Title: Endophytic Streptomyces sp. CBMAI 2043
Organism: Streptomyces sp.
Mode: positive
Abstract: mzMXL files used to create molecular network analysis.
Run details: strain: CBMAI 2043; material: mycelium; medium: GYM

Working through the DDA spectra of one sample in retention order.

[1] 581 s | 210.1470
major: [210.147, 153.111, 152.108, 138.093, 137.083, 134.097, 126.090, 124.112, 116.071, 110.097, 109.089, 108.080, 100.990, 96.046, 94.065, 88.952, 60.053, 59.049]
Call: Ion formula C12H20NO2+; adduct and structure open. (p = 0.99).
Assigned peaks: 210.147: C12H20NO2+ (precursor) | 152.108: C9H14NO+ loss of C3H6O | 137.083: C8H11NO+• | 134.097: C9H12N+ loss of C3H8O2 | 124.112: C8H14N+ loss of C4H6O2 | 116.071: C5H10NO2+ loss of C7H10 | 110.097: C7H12N+ loss of C5H8O2 | 108.080: C7H10N+ loss of C5H10O2 | 94.065: C6H8N+ loss of C6H12O2 | 59.049: C3H7O+ loss of C9H13NO

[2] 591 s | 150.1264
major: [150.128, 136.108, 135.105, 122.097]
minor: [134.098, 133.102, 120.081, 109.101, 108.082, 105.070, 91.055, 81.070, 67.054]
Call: Ion formula C10H16N+; adduct and structure open. (p = 0.99).
Assigned peaks: 150.128: C10H16N+ (precursor) | 135.105: C9H13N+• | 134.098: C9H12N+ loss of CH4 | 133.102: C10H13+ loss of NH3 | 122.097: C8H12N+ loss of C2H4 | 120.081: C8H10N+ loss of C2H6 | 109.101: C8H13+ loss of C2H3N | 105.070: C8H9+ loss of C2H7N

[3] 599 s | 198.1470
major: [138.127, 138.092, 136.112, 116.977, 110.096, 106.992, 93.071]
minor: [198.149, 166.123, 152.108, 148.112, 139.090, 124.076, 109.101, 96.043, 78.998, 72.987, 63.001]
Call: C11H20NO2+; most likely C11H19NO2 as [M+H]+. No structure assigned. (p = 0.94).
Assigned peaks: 198.149: C11H20NO2+ (precursor) | 166.123: C10H16NO+ loss of CH4O | 152.108: C9H14NO+ loss of C2H6O | 148.112: C10H14N+ loss of CH6O2 | 138.127: C9H16N+ loss of C2H4O2 | 138.092: C8H12NO+ loss of C3H8O | 136.112: C9H14N+ loss of C2H6O2 | 124.076: C7H10NO+ loss of C4H10O | 110.096: C7H12N+ loss of C4H8O2 | 109.101: C8H13+ loss of C3H7NO2

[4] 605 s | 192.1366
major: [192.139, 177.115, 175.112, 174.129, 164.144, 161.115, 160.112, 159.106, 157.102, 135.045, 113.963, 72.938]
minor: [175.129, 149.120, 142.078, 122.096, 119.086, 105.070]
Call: C12H18NO+; most likely C12H17NO as [M+H]+. No structure assigned. (p = 0.93).
Assigned peaks: 192.139: C12H18NO+ (precursor) | 175.112: C12H15O+ loss of NH3 | 174.129: C12H16N+ loss of H2O | 164.144: C11H18N+ loss of CO | 160.112: C11H14N+ loss of CH4O | 157.102: C12H13+ loss of H2O + NH3 | 122.096: C8H12N+ loss of C4H6O | 119.086: C9H11+ loss of C3H7NO | 105.070: C8H9+ loss of C4H9NO

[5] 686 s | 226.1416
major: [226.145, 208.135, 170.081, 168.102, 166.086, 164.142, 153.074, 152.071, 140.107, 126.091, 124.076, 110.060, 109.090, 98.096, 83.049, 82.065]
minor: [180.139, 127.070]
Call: C12H20NO3+; most likely C12H19NO3 as [M+H]+. No structure assigned. (p = 0.85).
Assigned peaks: 226.145: C12H20NO3+ (precursor) | 180.139: C11H18NO+ loss of CH2O2 | 170.081: C8H12NO3+ loss of C4H8 | 168.102: C9H14NO2+ loss of C3H6O | 166.086: C9H12NO2+ loss of C3H8O | 152.071: C8H10NO2+ loss of C4H10O | 140.107: C8H14NO+ loss of C4H6O2 | 126.091: C7H12NO+ loss of C5H8O2 | 124.076: C7H10NO+ loss of C5H10O2 | 110.060: C6H8NO+ loss of C6H12O2 | 98.096: C6H12N+ loss of C6H8O3 | 83.049: C5H7O+ loss of C7H13NO2 | 82.065: C5H8N+ loss of C7H12O3

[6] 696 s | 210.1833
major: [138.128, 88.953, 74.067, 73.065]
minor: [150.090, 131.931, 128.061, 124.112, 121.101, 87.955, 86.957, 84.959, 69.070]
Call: Ion formula C13H24NO+; adduct and structure open. (p = 0.96).
Assigned peaks: 138.128: C9H16N+ loss of C4H8O | 121.101: C9H13+ loss of C4H11NO | 73.065: C4H9O+ loss of C9H15N | 69.070: C5H9+ loss of C8H15NO
Chance of each structure for C13H23NO [M+H]+: CCC(C)(O)N=C1CC2CCC1C2(C)C 0.14 | CCC1=CCCC(C)C1=NC(C)COC 0.03 | none of these 0.83

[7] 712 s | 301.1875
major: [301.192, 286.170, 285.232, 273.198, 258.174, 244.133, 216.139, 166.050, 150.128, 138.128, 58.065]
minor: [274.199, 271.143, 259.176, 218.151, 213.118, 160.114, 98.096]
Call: C18H25N2O2+; most likely C18H24N2O2 as [M+H]+. No structure assigned. (p = 0.92).
Assigned peaks: 301.192: C18H25N2O2+ (precursor) | 273.198: C17H25N2O+ loss of CO | 258.174: C16H22N2O+• | 244.133: C15H18NO2+ loss of C3H7N | 216.139: C14H18NO+ loss of C4H7NO | 150.128: C10H16N+ loss of C8H9NO2 | 138.128: C9H16N+ loss of C9H9NO2 | 98.096: C6H12N+ | 58.065: C3H8N+

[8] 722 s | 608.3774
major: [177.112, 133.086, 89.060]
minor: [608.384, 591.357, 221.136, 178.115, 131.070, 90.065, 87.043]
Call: Best structure, with high confidence: HO-PEG13-OH, OCCOCCOCCOCCOCCOCCOCCOCCOCCOCCOCCOCCOCCO (C26H54O14, [M+NH4]+). Likely class: Organooxygen compounds. (p = 0.96).
Assigned peaks: 608.384: C26H58NO14+ (precursor) | 591.357: C26H55O14+ loss of NH3 | 177.112: C8H17O4+ from *CCOCCOCCOCCO | 133.086: C6H13O3+ from *CCOCCOCCO | 131.070: C6H11O3+ | 89.060: C4H9O2+ from *CCOCCO | 87.043: C4H7O2+
Chance of each structure for C26H54O14 [M+NH4]+: HO-PEG13-OH, OCCOCCOCCOCCOCCOCCOCCOCCOCCOCCOCCOCCOCCO 0.96 | none of these 0.04

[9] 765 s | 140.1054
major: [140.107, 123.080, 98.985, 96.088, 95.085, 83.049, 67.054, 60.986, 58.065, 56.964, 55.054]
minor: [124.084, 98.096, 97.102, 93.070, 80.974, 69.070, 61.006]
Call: C8H14NO+; most likely C8H13NO as [M+H]+. No structure assigned. (p = 0.96).
Assigned peaks: 140.107: C8H14NO+ (precursor) | 123.080: C8H11O+ loss of NH3 | 98.096: C6H12N+ loss of C2H2O | 97.102: C7H13+ loss of HNCO | 95.085: C7H11+ loss of CH3NO | 93.070: C7H9+ loss of CH5NO | 83.049: C5H7O+ loss of C3H7N | 69.070: C5H9+ loss of C3H5NO | 67.054: C5H7+ loss of C3H7NO | 58.065: C3H8N+ loss of C5H6O | 55.054: C4H7+ loss of C4H7NO

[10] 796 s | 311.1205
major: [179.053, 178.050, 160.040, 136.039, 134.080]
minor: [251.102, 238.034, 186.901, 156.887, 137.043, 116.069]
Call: C14H19N2O6+; most likely C14H18N2O6 as [M+H]+. No structure assigned. (p = 0.95).
Assigned peaks: 251.102: C12H15N2O4+ loss of C2H4O2 | 178.050: C9H8NO3+ loss of C5H11NO3 | 160.040: C9H6NO2+ loss of C5H13NO4 | 136.039: C7H6NO2+ loss of C7H13NO4
Chance of each structure for C14H18N2O6 [M+H]+: COC(=O)C(NC(=O)c1cccc(NC(C)=O)c1O)C(C)O (in silico) 0.14 | none of these 0.86

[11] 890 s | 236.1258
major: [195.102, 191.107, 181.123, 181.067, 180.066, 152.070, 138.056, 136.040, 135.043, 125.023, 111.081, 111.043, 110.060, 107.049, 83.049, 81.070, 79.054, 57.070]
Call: C13H18NO3+; most likely C13H17NO3 as [M+H]+. No structure assigned. (p = 0.90).
Assigned peaks: 195.102: C11H15O3+ loss of C2H3N | 191.107: C12H15O2+ loss of CH3NO | 181.123: C11H17O2+ loss of C2HNO | 180.066: C9H10NO3+ loss of C4H8 | 152.070: C8H10NO2+ loss of C5H8O | 138.056: C7H8NO2+ loss of C6H10O | 136.040: C7H6NO2+ loss of C6H12O | 135.043: C8H7O2+ loss of C5H11NO | 125.023: C6H5O3+ loss of C7H13N | 111.081: C7H11O+ loss of C6H7NO2 | 110.060: C6H8NO+ loss of C7H10O2 | 107.049: C7H7O+ loss of C6H11NO2 | 83.049: C5H7O+ loss of C8H11NO2 | 81.070: C6H9+ loss of C7H9NO3 | 79.054: C6H7+ loss of C7H11NO3 | 57.070: C4H9+ loss of C9H9NO3

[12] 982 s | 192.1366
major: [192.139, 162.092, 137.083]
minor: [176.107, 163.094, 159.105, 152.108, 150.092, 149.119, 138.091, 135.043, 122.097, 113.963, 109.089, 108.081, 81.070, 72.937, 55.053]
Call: Ion formula C12H18NO+; adduct and structure open. (p = 0.99).
Assigned peaks: 192.139: C12H18NO+ (precursor) | 176.107: C11H14NO+ loss of CH4 | 162.092: C10H12NO+ loss of C2H6 | 152.108: C9H14NO+ loss of C3H4 | 150.092: C9H12NO+ loss of C3H6 | 149.119: C10H15N+• | 138.091: C8H12NO+ loss of C4H6 | 137.083: C8H11NO+• | 122.097: C8H12N+ loss of C4H6O | 108.081: C7H10N+ loss of C5H8O | 81.070: C6H9+ loss of C6H9NO

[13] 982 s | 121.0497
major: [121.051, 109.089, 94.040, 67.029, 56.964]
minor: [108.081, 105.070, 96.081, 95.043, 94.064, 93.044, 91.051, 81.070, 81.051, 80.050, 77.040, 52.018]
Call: C5H5N4+; most likely C5H4N4 as [M+H]+. No structure assigned. (p = 0.98).
Assigned peaks: 121.051: C5H5N4+ (precursor) | 94.040: C4H4N3+ loss of HCN | 67.029: C3H3N2+ loss of C2H2N2 | 52.018: C3H2N+ loss of C2H3N3
Chance of each structure for C5H4N4 [M+H]+: Purine, c1ncc2nc[nH]c2n1 0.18 | 1H-pyrrolo[2,3-d]imidazol-5-imine, N=C1C=c2[nH]cnc2=N1 0.06 | 2-(1H-azirin-2-yl)-1,3,5-triazine, C1=C(c2ncncn2)N1 0.04 | 2,4,7,8-tetrazabicyclo[4.2.1]nona-1(8),2,4,6(9)-tetraene, C1=NC=Nc2cc1[nH]n2 0.04 | none of these 0.68

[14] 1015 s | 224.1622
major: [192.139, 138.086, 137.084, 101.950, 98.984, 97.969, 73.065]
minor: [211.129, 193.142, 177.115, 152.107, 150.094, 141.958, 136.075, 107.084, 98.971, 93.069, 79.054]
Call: C13H22NO2+; most likely C13H21NO2 as [M+H]+. No structure assigned. (p = 0.97).
Assigned peaks: 192.139: C12H18NO+ loss of CH4O | 152.107: C9H14NO+ loss of C4H8O | 137.084: C8H11NO+• | 136.075: C8H10NO+ loss of C5H12O | 93.069: C7H9+ loss of C6H13NO2 | 79.054: C6H7+ loss of C7H15NO2 | 73.065: C4H9O+ loss of C9H13NO

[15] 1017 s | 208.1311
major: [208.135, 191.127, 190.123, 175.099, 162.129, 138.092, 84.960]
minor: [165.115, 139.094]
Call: Ion formula C12H18NO2+; adduct and structure open. (p = 0.99).
Assigned peaks: 208.135: C12H18NO2+ (precursor) | 190.123: C12H16NO+ loss of H2O | 175.099: C11H13NO+• | 162.129: C11H16N+ loss of CH2O2 | 138.092: C8H12NO+ loss of C4H6O

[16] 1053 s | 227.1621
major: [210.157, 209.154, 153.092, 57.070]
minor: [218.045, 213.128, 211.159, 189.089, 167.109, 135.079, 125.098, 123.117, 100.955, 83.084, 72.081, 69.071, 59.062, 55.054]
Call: C13H23O3+; most likely C13H22O3 as [M+H]+. No structure assigned. (p = 0.95).
Assigned peaks: 209.154: C13H21O2+ loss of H2O | 153.092: C9H13O2+ loss of C4H10O | 123.117: C9H15+ loss of C4H8O3 | 69.071: C5H9+ loss of C8H14O3 | 57.070: C4H9+ loss of C9H14O3 | 55.054: C4H7+ loss of C9H16O3

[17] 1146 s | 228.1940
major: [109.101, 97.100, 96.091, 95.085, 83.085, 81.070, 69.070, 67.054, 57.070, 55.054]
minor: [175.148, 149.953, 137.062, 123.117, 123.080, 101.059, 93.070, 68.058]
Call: Ion formula C13H26NO2+; adduct and structure open. (p = 1.00).
Assigned peaks: 175.148: C13H19+ loss of 2 H2O + NH3 | 123.117: C9H15+ loss of C4H11NO2 | 123.080: C8H11O+ loss of C5H15NO | 109.101: C8H13+ loss of C5H13NO2 | 101.059: C5H9O2+ loss of C8H17N | 95.085: C7H11+ loss of C6H15NO2 | 93.070: C7H9+ loss of C6H17NO2 | 83.085: C6H11+ loss of C7H15NO2 | 81.070: C6H9+ loss of C7H17NO2 | 69.070: C5H9+ loss of C8H17NO2 | 67.054: C5H7+ loss of C8H19NO2 | 57.070: C4H9+ loss of C9H17NO2 | 55.054: C4H7+ loss of C9H19NO2

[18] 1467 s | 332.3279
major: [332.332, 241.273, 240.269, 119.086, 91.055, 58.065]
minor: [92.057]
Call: Ion formula C23H42N+; adduct and structure open. Likely class: Benzene and substituted derivatives. (p = 1.00).
Assigned peaks: 332.332: C23H42N+ (precursor) | 240.269: C16H34N+ loss of C7H8 | 119.086: C9H11+ | 91.055: C7H7+ | 58.065: C3H8N+

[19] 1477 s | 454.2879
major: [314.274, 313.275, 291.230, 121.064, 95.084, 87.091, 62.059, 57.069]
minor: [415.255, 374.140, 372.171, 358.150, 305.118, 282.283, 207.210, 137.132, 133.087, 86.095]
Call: LPE 16:0, C21H44NO7P, [M+H]+; lysophosphatidylethanolamine by its class-specific fragments.
Assigned peaks: 313.275: C19H37O3+ loss of C2H8NO4P | 207.210: C15H27+ | 62.059: C2H8NO+ | 57.069: C4H9+

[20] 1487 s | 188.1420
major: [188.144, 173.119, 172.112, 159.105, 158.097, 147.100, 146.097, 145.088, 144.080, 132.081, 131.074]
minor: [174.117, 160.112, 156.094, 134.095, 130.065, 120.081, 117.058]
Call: C13H18N+; most likely C13H17N as [M+H]+. No structure assigned. (p = 0.90).
Assigned peaks: 188.144: C13H18N+ (precursor) | 173.119: C12H15N+• | 172.112: C12H14N+ loss of CH4 | 160.112: C11H14N+ loss of C2H4 | 159.105: C11H13N+• | 158.097: C11H12N+ loss of C2H6 | 156.094: C12H12+• | 146.097: C10H12N+ loss of C3H6 | 145.088: C10H11N+• | 144.080: C10H10N+ loss of C3H8 | 132.081: C9H10N+ loss of C4H8 | 131.074: C9H9N+• | 130.065: C9H8N+ loss of C4H10 | 120.081: C8H10N+ loss of C5H8

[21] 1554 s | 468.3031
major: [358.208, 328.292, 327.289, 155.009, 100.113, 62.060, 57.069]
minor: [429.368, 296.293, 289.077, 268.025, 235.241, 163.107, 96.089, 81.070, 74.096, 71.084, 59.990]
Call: Level 3: LPE 17:0 | C22H46NO7P | [M+H]+.
Assigned peaks: 327.289: C20H39O3+ loss of C2H8NO4P | 235.241: C17H31+ | 100.113: C6H14N+ | 81.070: C6H9+ | 74.096: C4H12N+ | 62.060: C2H8NO+ | 57.069: C4H9+
